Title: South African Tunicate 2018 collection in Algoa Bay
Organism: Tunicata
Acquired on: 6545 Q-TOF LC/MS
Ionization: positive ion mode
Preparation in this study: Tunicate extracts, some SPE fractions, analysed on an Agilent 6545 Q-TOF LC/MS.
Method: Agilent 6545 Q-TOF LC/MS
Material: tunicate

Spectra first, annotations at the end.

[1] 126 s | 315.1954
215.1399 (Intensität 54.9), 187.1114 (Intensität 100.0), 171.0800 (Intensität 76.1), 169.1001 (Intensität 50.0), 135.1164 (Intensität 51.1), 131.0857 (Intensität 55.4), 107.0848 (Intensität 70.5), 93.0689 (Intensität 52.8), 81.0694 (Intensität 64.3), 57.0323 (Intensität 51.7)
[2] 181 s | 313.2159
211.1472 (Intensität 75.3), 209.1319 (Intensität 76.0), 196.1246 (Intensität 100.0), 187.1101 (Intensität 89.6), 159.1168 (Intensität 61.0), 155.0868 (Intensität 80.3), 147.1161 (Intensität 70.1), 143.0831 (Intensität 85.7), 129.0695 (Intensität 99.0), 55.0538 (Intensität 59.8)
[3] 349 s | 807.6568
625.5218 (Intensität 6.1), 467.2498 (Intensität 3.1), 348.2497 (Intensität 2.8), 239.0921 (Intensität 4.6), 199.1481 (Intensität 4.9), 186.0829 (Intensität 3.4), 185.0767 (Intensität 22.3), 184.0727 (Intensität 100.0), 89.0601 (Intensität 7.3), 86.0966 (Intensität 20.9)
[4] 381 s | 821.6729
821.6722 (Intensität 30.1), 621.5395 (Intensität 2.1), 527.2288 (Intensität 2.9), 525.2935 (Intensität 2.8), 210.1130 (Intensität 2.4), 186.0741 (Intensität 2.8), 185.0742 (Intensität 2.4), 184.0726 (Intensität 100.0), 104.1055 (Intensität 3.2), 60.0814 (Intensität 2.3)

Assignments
1 (315.1954): The ion is C20H27O3+.
Fragment ions: 81.0694 = C6H9+; 93.0689 = C7H9+; 107.0848 = C8H11+; 131.0857 = C10H11+ (C10H16O3 lost); 135.1164 = C10H15+ (C10H12O3 lost); 171.0800 = C12H11O+ (C8H16O2 lost); 187.1114 = C13H15O+ (C7H12O2 lost)
2 (313.2159): The ion is C21H29O2+.
Fragment ions: 55.0538 = C4H7+; 129.0695 = C10H9+ (C11H20O2 lost); 147.1161 = C11H15+ (C10H14O2 lost); 159.1168 = C12H15+ (C9H14O2 lost); 196.1246 = C15H16+•; 209.1319 = C16H17+ (C5H12O2 lost); 211.1472 = C16H19+ (C5H10O2 lost)
Chance of each structure: 0.04 C=C1C(=CC=C2CCCC3(C)C=CCC23)CCCC1OC(C)=O as [M+H]+; 0.03 COC(=O)C1(C)CCCC2(C)c3ccc(C(C)C)cc3C(O)CC12 as [M+H-H2O]+; 0.03 COC(=O)C1(C)CCCC2(C)c3ccc(C(C)C)cc3C=CC12 as [M+H]+; 0.90 something else
3 (807.6568): The ion is C44H92N2O8P+. Likely class: Glycerophospholipids.
Fragment ions: 86.0966 = C5H12N+; 184.0727 = C5H15NO4P+; 199.1481 = C15H19+; 239.0921 = C12H15O5+
4 (821.6729): The ion is C45H94N2O8P+. Likely class: Glycerophospholipids.
Fragment ions: 184.0726 = C5H15NO4P+; 821.6722 = C45H94N2O8P+ precursor
